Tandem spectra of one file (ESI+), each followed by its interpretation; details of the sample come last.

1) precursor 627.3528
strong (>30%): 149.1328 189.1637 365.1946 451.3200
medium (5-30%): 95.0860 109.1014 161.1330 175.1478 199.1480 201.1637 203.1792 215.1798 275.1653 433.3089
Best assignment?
Composition C36H51O9+; not identified further. It comes off at 360 s.
Annotated peaks: m/z 95.0860 C7H11+ | m/z 109.1014 C8H13+ | m/z 149.1328 C11H17+ | m/z 161.1330 C12H17+ | m/z 175.1478 C13H19+ | m/z 189.1637 C14H21+ | m/z 199.1480 C15H19+ | m/z 201.1637 C15H21+ | m/z 203.1792 C15H23+ | m/z 215.1798 C16H23+ | m/z 275.1653 C17H23O3+ | m/z 433.3089 C30H41O2+ | m/z 451.3200 C30H43O3+

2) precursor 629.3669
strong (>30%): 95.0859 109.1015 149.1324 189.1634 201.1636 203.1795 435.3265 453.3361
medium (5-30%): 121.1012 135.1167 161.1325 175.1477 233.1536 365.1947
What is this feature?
Composition C36H53O9+; not identified further. It comes off at 339 s.
Annotated peaks: m/z 95.0859 C7H11+ | m/z 109.1015 C8H13+ | m/z 121.1012 C9H13+ | m/z 135.1167 C10H15+ | m/z 149.1324 C11H17+ | m/z 161.1325 C12H17+ | m/z 175.1477 C13H19+ | m/z 189.1634 C14H21+ | m/z 201.1636 C15H21+ | m/z 203.1795 C15H23+ | m/z 233.1536 C15H21O2+ | m/z 435.3265 C30H43O2+ | m/z 453.3361 C30H45O3+

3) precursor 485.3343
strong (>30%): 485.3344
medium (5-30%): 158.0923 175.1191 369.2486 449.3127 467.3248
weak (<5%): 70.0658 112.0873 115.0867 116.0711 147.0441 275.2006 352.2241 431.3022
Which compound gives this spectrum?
Ion C24H45N4O6+, likely [M+H]+ of C24H44N4O6; structure open. It comes off at 284 s.
Annotated peaks: m/z 70.0658 C4H8N+ | m/z 112.0873 C5H10N3+ | m/z 115.0867 C5H11N2O+ | m/z 116.0711 C5H10NO2+ | m/z 147.0441 C9H7O2+ | m/z 158.0923 C6H12N3O2+ | m/z 175.1191 C6H15N4O2+ | m/z 275.2006 C18H27O2+ | m/z 352.2241 C18H30N3O4+ | m/z 369.2486 C18H33N4O4+ | m/z 431.3022 C24H39N4O3+ (3 H2O lost) | m/z 449.3127 C24H41N4O4+ (2 H2O lost) | m/z 467.3248 C24H43N4O5+ (H2O lost) | m/z 485.3344 C24H45N4O6+ precursor

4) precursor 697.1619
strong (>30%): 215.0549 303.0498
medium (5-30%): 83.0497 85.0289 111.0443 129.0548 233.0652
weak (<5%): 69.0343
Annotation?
Composition C30H33O19+; not identified further. Likely class: Flavonoids. It comes off at 274 s.
Annotated peaks: m/z 69.0343 C4H5O+ | m/z 83.0497 C5H7O+ | m/z 85.0289 C4H5O2+ | m/z 111.0443 C6H7O2+ | m/z 129.0548 C6H9O3+ | m/z 215.0549 C9H11O6+ | m/z 233.0652 C9H13O7+ | m/z 303.0498 C15H11O7+

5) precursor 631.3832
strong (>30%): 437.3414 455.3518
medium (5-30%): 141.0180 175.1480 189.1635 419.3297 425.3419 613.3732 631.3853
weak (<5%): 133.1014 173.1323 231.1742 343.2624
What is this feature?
Composition C36H55O9+; not identified further. It comes off at 353 s.
Annotated peaks: m/z 133.1014 C10H13+ | m/z 141.0180 C6H5O4+ | m/z 173.1323 C13H17+ | m/z 175.1480 C13H19+ | m/z 189.1635 C14H21+ | m/z 231.1742 C16H23O+ | m/z 343.2624 C23H35O2+ | m/z 419.3297 C30H43O+ | m/z 425.3419 C29H45O2+ | m/z 437.3414 C30H45O2+ | m/z 455.3518 C30H47O3+ | m/z 613.3732 C36H53O8+ (H2O lost) | m/z 631.3853 C36H55O9+ precursor

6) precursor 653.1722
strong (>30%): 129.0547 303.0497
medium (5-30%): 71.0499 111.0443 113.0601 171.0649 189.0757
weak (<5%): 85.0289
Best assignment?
Composition C29H33O17+; not identified further. Likely class: Flavonoids. It comes off at 273 s.
Annotated peaks: m/z 71.0499 C4H7O+ | m/z 85.0289 C4H5O2+ | m/z 111.0443 C6H7O2+ | m/z 113.0601 C6H9O2+ | m/z 129.0547 C6H9O3+ | m/z 171.0649 C8H11O4+ | m/z 189.0757 C8H13O5+ | m/z 303.0497 C15H11O7+

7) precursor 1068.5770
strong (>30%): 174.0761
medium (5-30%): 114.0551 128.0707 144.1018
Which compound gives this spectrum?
Not annotated. It comes off at 330 s.

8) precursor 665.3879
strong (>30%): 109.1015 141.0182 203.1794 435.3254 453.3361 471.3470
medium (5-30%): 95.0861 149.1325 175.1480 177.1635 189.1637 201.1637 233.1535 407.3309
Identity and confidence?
Ion C36H57O11+, likely [M+H]+ of C36H56O11; structure open. It comes off at 338 s.
Annotated peaks: m/z 95.0861 C7H11+ | m/z 109.1015 C8H13+ | m/z 141.0182 C6H5O4+ | m/z 149.1325 C11H17+ | m/z 175.1480 C13H19+ | m/z 177.1635 C13H21+ | m/z 189.1637 C14H21+ | m/z 201.1637 C15H21+ | m/z 203.1794 C15H23+ | m/z 233.1535 C15H21O2+ | m/z 407.3309 C29H43O+ | m/z 435.3254 C30H43O2+ | m/z 453.3361 C30H45O3+ | m/z 471.3470 C30H47O4+

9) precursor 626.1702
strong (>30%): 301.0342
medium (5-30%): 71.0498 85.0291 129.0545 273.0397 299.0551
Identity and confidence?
Ion C27H32NO16+, likely [M+NH4]+ of C27H28O16; structure open. It comes off at 264 s.
Annotated peaks: m/z 71.0498 C4H7O+ | m/z 85.0291 C4H5O2+ | m/z 129.0545 C6H9O3+ | m/z 273.0397 C14H9O6+ | m/z 299.0551 C16H11O6+ | m/z 301.0342 C15H9O7+

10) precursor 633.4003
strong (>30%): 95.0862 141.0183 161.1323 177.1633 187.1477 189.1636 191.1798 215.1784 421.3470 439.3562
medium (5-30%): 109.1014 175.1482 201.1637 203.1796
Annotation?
Composition C36H57O9+; not identified further. It comes off at 348 s.
Annotated peaks: m/z 95.0862 C7H11+ | m/z 109.1014 C8H13+ | m/z 141.0183 C6H5O4+ | m/z 161.1323 C12H17+ | m/z 175.1482 C13H19+ | m/z 177.1633 C13H21+ | m/z 187.1477 C14H19+ | m/z 189.1636 C14H21+ | m/z 191.1798 C14H23+ | m/z 201.1637 C15H21+ | m/z 203.1796 C15H23+ | m/z 421.3470 C30H45O+ | m/z 439.3562 C30H47O2+

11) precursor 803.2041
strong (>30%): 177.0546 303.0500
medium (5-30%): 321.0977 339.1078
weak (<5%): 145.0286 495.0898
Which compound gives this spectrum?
Ion C37H39O20+, likely [M+H]+ of C37H38O20; structure open. It comes off at 284 s.
Chance of each structure for C37H38O20 [M+H]+: COc1cc(C=CC(=O)OCC2OC(OC3C(Oc4c(-c5ccc(O)c(O)c5)oc5cc(O)cc(O)c5c4=O)OC(CO)C(O)C3O)C(O)C(O)C2O)ccc1O 18% | COc1cc(C=CC(=O)OCC2OC(Oc3c(-c4ccc(O)c(O)c4)oc4cc(O)cc(O)c4c3=O)C(OC3OC(CO)C(O)C(O)C3O)C(O)C2O)ccc1O 14% | COc1cc(C=CC(=O)OC2C(Oc3c(-c4ccc(O)c(O)c4)oc4cc(OC5OC(CO)C(O)C(O)C5O)cc(O)c4c3=O)OC(CO)C(O)C2O)ccc1O 4% | something else 64%
Annotated peaks: m/z 145.0286 C9H5O2+ | m/z 177.0546 C10H9O3+ | m/z 303.0500 C15H11O7+ | m/z 321.0977 C16H17O7+ | m/z 339.1078 C16H19O8+

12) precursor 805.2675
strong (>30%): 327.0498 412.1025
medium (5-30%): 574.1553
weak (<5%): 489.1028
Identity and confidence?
Not annotated. It comes off at 289 s.

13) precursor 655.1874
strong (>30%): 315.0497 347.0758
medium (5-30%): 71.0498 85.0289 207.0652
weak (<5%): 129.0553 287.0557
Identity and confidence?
Composition C29H35O17+; not identified further. It comes off at 266 s.
Annotated peaks: m/z 71.0498 C4H7O+ | m/z 85.0289 C4H5O2+ | m/z 129.0553 C6H9O3+ | m/z 207.0652 C11H11O4+ | m/z 287.0557 C15H11O6+ | m/z 315.0497 C16H11O7+ | m/z 347.0758 C17H15O8+

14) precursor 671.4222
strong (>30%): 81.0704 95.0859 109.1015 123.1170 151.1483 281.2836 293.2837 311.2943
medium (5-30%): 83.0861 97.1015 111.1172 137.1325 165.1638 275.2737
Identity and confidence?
Ion C32H63O14+, likely [M+H]+ of C32H62O14; structure open. It comes off at 313 s.
Annotated peaks: m/z 81.0704 C6H9+ | m/z 83.0861 C6H11+ | m/z 95.0859 C7H11+ | m/z 97.1015 C7H13+ | m/z 109.1015 C8H13+ | m/z 111.1172 C8H15+ | m/z 123.1170 C9H15+ | m/z 137.1325 C10H17+ | m/z 151.1483 C11H19+ | m/z 165.1638 C12H21+ | m/z 275.2737 C20H35+ | m/z 281.2836 C19H37O+ | m/z 293.2837 C20H37O+ | m/z 311.2943 C20H39O2+

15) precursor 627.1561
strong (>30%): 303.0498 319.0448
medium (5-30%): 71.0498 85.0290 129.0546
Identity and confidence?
Composition C27H31O17+; not identified further. It comes off at 249 s.
Annotated peaks: m/z 71.0498 C4H7O+ | m/z 85.0290 C4H5O2+ | m/z 129.0546 C6H9O3+ | m/z 303.0498 C15H11O7+ | m/z 319.0448 C15H11O8+

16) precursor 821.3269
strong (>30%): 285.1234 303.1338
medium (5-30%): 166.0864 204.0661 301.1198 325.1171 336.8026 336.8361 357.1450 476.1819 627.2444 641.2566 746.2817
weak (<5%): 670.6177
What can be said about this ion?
Ion C41H49N4O14+, likely [M+H]+ of C41H48N4O14; structure open. It comes off at 309 s.
Chance of each structure: COC(=O)C1C(=O)c2c([nH]c(Cc3[nH]c(C=O)c(C)c3CCOC3OC(CO)C(O)C(O)C3O)c2C)C1c1[nH]c(C=C2NC(=O)C(C3CO3)=C2C)c(C)c1CCC(=O)O as [M+H]+ (in silico) 10% | Ep-PxB-2, COC(=O)C1C(=O)c2c([nH]c(Cc3[nH]c(C=O)c(C)c3CCOC3OC(CO)C(O)C(O)C3O)c2C)C1c1[nH]c(C=C2NC(=O)C(C(O)CO)=C2C)c(C)c1CCC(=O)O as [M+H-H2O]+ 4% | COC(=O)C1C(=O)c2c([nH]c(Cc3[nH]c(C=O)c(C)c3CCOC3OC(CO)C=C(O)C3O)c2C)C1c1[nH]c(C=C2NC(=O)C(C(O)CO)=C2C)c(C)c1CCC(=O)O as [M+H]+ (in silico) 3% | something else 83%
Annotated peaks: m/z 166.0864 C9H12NO2+ | m/z 204.0661 C11H10NO3+ | m/z 285.1234 C16H17N2O3+ | m/z 301.1198 C16H17N2O4+ | m/z 303.1338 C16H19N2O4+ | m/z 357.1450 C19H21N2O5+ | m/z 476.1819 C26H26N3O6+ | m/z 641.2566 C29H41N2O14+ | m/z 746.2817 C40H44NO13+ (CH5N3O lost)

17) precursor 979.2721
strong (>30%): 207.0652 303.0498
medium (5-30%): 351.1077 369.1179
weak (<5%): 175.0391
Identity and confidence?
Composition C44H51O25+; not identified further. It comes off at 275 s.
Annotated peaks: m/z 175.0391 C10H7O3+ | m/z 207.0652 C11H11O4+ | m/z 303.0498 C15H11O7+ | m/z 351.1077 C17H19O8+ | m/z 369.1179 C17H21O9+

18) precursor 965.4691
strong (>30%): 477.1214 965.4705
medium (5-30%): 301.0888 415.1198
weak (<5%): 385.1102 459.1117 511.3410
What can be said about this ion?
Ion C47H74NaO19+, likely [M+Na]+ of C47H74O19; structure open. It comes off at 339 s.
Annotated peaks: m/z 301.0888 C11H18NaO8+ | m/z 965.4705 C47H74NaO19+ precursor

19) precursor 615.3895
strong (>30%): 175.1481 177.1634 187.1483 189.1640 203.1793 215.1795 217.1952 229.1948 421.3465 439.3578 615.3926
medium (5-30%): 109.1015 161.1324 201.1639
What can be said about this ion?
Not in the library, but it fragments like a known compound (CC(=O)OCC1(C)C(OC(C)=O)CCC2(C)CC3CCC4=C(CC(=O)C5C4(C)CCC(OC(C)=O)C5(C)C)CC3(C)CC21) offset by +15.9949 = +O. So [M+H]+ of C36H54O8. Reads as an extra oxygen (hydroxylated or oxidized form). Treat the relationship as a lead only. It comes off at 349 s.
Annotated peaks: m/z 109.1015 C8H13+ | m/z 161.1324 C12H17+ | m/z 175.1481 C13H19+ | m/z 177.1634 C13H21+ | m/z 187.1483 C14H19+ | m/z 189.1640 C14H21+ | m/z 201.1639 C15H21+ | m/z 203.1793 C15H23+ | m/z 215.1795 C16H23+ | m/z 217.1952 C16H25+ | m/z 229.1948 C17H25+ | m/z 421.3465 C30H45O+ | m/z 439.3578 C30H47O2+ | m/z 615.3926 C36H55O8+ precursor

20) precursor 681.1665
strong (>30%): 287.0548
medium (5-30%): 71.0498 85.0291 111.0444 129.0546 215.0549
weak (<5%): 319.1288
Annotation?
Composition C30H33O18+; not identified further. It comes off at 286 s.
Annotated peaks: m/z 71.0498 C4H7O+ | m/z 85.0291 C4H5O2+ | m/z 111.0444 C6H7O2+ | m/z 129.0546 C6H9O3+ | m/z 215.0549 C9H11O6+ | m/z 287.0548 C15H11O6+

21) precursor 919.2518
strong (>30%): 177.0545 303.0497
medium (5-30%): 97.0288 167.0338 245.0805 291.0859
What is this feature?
Composition C42H47O23+; not identified further. It comes off at 287 s.
Annotated peaks: m/z 97.0288 C5H5O2+ | m/z 167.0338 C8H7O4+ | m/z 177.0545 C10H9O3+ | m/z 245.0805 C14H13O4+ | m/z 291.0859 C15H15O6+ | m/z 303.0497 C15H11O7+

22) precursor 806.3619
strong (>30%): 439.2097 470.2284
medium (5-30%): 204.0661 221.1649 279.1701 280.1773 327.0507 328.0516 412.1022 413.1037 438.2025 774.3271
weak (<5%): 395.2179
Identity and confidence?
No confident match or formula. It comes off at 291 s.

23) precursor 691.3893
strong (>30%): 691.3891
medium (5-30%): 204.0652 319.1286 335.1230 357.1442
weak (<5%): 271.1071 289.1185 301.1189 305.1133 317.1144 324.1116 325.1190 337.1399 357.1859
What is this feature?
No confident match or formula. It comes off at 317 s.

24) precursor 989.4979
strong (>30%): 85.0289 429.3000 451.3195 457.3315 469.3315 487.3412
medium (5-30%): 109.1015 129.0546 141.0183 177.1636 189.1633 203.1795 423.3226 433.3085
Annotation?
Ion C48H77O21+, likely [M+H]+ of C48H76O21; structure open. It comes off at 316 s.
Annotated peaks: m/z 85.0289 C4H5O2+ | m/z 109.1015 C8H13+ | m/z 129.0546 C6H9O3+ | m/z 141.0183 C6H5O4+ | m/z 177.1636 C13H21+ | m/z 189.1633 C14H21+ | m/z 203.1795 C15H23+ | m/z 429.3000 C27H41O4+ | m/z 451.3195 C30H43O3+ | m/z 457.3315 C29H45O4+ | m/z 469.3315 C30H45O4+ | m/z 487.3412 C30H47O5+

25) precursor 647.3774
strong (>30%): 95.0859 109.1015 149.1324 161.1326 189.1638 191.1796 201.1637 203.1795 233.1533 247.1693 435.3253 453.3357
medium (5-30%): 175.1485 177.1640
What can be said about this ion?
Composition C36H55O10+; not identified further. It comes off at 339 s.
Annotated peaks: m/z 95.0859 C7H11+ | m/z 109.1015 C8H13+ | m/z 149.1324 C11H17+ | m/z 161.1326 C12H17+ | m/z 175.1485 C13H19+ | m/z 177.1640 C13H21+ | m/z 189.1638 C14H21+ | m/z 191.1796 C14H23+ | m/z 201.1637 C15H21+ | m/z 203.1795 C15H23+ | m/z 233.1533 C15H21O2+ | m/z 247.1693 C16H23O2+ | m/z 435.3253 C30H43O2+ | m/z 453.3357 C30H45O3+

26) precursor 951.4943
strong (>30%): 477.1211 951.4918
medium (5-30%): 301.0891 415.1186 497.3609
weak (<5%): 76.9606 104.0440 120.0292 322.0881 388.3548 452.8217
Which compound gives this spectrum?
Ion C47H76NaO18+, likely [M+Na]+ of C47H76O18; structure open. It comes off at 348 s.
Chance of each structure for C47H76O18 [M+Na]+: CC1OC(OC2C(OC3C(OC4CCC5(C)C(CCC6(C)C5CC=C5C7CC(C)(CO)CC(O)C7(C)CCC56C)C4(C)CO)OC(C(=O)O)C(O)C3O)OCC(O)C2O)C(O)C(O)C1O 20% | CC1OC(OC2C(OC3C(OC4CCC5(C)C(CCC6(C)C5CC=C5C7CC(C)(C)C(O)C(O)C7(C)CCC56C)C4(C)CO)OC(C(=O)O)C(O)C3O)OCC(O)C2O)C(O)C(O)C1O 3% | something else 77%
Annotated peaks: m/z 301.0891 C11H18NaO8+ | m/z 497.3609 C30H50NaO4+ | m/z 951.4918 C47H76NaO18+ precursor

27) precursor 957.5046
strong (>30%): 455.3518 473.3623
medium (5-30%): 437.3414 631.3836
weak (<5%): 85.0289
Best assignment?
Ion C48H77O19+, likely [M+H]+ of C48H76O19; structure open. It comes off at 353 s.
Chance of each structure for C48H76O19 [M+H]+: CC1OC(OC2C(OC3C(OC4CCC5(C)C(CCC6(C)C5CC=C5C7CC(C)(C)CC(O)C7(C)CC(=O)C56C)C4(C)CO)OC(C(=O)O)C(O)C3O)OC(CO)C(O)C2O)C(O)C(O)C1O 7% | CC1OC(OC2C(OC3C(OC4CCC5(C)C(CCC6(C)C5C(=O)C=C5C7CC(C)(C)CC(O)C7(C)CCC56C)C4(C)CO)OC(C(=O)O)C(O)C3O)OC(CO)C(O)C2O)C(O)C(O)C1O 4% | something else 89%
Annotated peaks: m/z 85.0289 C4H5O2+ | m/z 437.3414 C30H45O2+ | m/z 455.3518 C30H47O3+ | m/z 473.3623 C30H49O4+ | m/z 631.3836 C36H55O9+

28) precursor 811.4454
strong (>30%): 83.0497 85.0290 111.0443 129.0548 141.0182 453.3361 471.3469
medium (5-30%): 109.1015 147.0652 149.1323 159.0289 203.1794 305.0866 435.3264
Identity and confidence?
Ion C42H67O15+, likely [M+H]+ of C42H66O15; structure open. It comes off at 338 s.
Annotated peaks: m/z 83.0497 C5H7O+ | m/z 85.0290 C4H5O2+ | m/z 109.1015 C8H13+ | m/z 111.0443 C6H7O2+ | m/z 129.0548 C6H9O3+ | m/z 141.0182 C6H5O4+ | m/z 147.0652 C6H11O4+ | m/z 149.1323 C11H17+ | m/z 159.0289 C6H7O5+ | m/z 203.1794 C15H23+ | m/z 305.0866 C12H17O9+ | m/z 435.3264 C30H43O2+ | m/z 453.3361 C30H45O3+ | m/z 471.3469 C30H47O4+

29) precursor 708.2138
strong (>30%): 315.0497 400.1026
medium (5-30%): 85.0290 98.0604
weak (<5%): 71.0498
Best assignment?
Ion C32H38NO17+, likely [M+H]+ of C32H37NO17; structure open. It comes off at 270 s.
Annotated peaks: m/z 71.0498 C4H7O+ | m/z 85.0290 C4H5O2+ | m/z 98.0604 C5H8NO+ | m/z 315.0497 C16H11O7+ | m/z 400.1026 C20H18NO8+

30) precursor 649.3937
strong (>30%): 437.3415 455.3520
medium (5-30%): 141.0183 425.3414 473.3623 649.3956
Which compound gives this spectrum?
Ion C36H57O10+, likely [M+H]+ of C36H56O10; structure open. It comes off at 352 s.
Annotated peaks: m/z 141.0183 C6H5O4+ | m/z 425.3414 C29H45O2+ | m/z 437.3415 C30H45O2+ | m/z 455.3520 C30H47O3+ | m/z 473.3623 C30H49O4+ | m/z 649.3956 C36H57O10+ precursor

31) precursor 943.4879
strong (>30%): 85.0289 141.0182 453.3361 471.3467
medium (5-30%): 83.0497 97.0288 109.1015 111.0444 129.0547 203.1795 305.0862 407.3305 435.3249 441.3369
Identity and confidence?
Composition C47H75O19+; not identified further. It comes off at 338 s.
Annotated peaks: m/z 83.0497 C5H7O+ | m/z 85.0289 C4H5O2+ | m/z 97.0288 C5H5O2+ | m/z 109.1015 C8H13+ | m/z 111.0444 C6H7O2+ | m/z 129.0547 C6H9O3+ | m/z 141.0182 C6H5O4+ | m/z 203.1795 C15H23+ | m/z 305.0862 C12H17O9+ | m/z 407.3305 C29H43O+ | m/z 435.3249 C30H43O2+ | m/z 441.3369 C29H45O3+ | m/z 453.3361 C30H45O3+ | m/z 471.3467 C30H47O4+

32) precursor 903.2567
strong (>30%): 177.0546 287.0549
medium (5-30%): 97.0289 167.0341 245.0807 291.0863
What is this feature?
Ion C42H47O22+, likely [M+H]+ of C42H46O22; structure open. It comes off at 296 s.
Chance of each structure for C42H46O22 [M+H]+: COc1cc(C=CC(=O)OCC2(O)COC(OC3C(Oc4c(-c5ccc(O)cc5)oc5cc(O)cc(O)c5c4=O)OC(COC4OC(C)C(O)C(O)C4O)C(O)C3O)C2O)ccc1O (in silico) 21% | something else 79%
Annotated peaks: m/z 97.0289 C5H5O2+ | m/z 167.0341 C8H7O4+ | m/z 177.0546 C10H9O3+ | m/z 245.0807 C14H13O4+ | m/z 287.0549 C15H11O6+ | m/z 291.0863 C15H15O6+

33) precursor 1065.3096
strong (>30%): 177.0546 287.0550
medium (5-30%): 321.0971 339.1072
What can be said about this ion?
Ion C48H57O27+, likely [M+H]+ of C48H56O27; structure open. It comes off at 268 s.
Annotated peaks: m/z 177.0546 C10H9O3+ | m/z 287.0550 C15H11O6+ | m/z 321.0971 C16H17O7+ | m/z 339.1072 C16H19O8+

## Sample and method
Sample origin: Lathyrus sativus
MS platform: Orbitrap Fusion
Study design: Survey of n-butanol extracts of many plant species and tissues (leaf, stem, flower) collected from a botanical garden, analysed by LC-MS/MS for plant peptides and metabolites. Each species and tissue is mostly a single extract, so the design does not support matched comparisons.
Setting: botanical garden, adult live plants
Title: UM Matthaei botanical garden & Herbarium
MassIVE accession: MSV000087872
